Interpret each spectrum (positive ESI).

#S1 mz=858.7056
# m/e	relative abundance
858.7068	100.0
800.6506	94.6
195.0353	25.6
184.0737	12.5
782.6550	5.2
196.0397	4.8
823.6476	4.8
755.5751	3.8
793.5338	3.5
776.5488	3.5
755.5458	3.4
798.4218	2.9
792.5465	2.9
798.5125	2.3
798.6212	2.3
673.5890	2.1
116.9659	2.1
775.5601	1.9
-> Unassigned. Observed at 7.8 min.

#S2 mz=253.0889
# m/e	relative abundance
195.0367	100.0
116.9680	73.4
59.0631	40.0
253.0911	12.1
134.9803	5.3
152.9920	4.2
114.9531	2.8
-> No annotation. Observed at 4.5 min.

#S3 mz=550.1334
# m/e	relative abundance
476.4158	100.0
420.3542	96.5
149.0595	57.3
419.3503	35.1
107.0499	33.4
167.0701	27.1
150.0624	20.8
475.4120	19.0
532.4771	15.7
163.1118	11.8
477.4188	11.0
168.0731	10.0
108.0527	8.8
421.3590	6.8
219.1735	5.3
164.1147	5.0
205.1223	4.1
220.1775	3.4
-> No confident match or formula. Observed at 8.3 min.

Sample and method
Source: Mus musculus
Material: Plasma
Health: diabetic
Method: positive ion mode
Genotype: db/db diabetic
Data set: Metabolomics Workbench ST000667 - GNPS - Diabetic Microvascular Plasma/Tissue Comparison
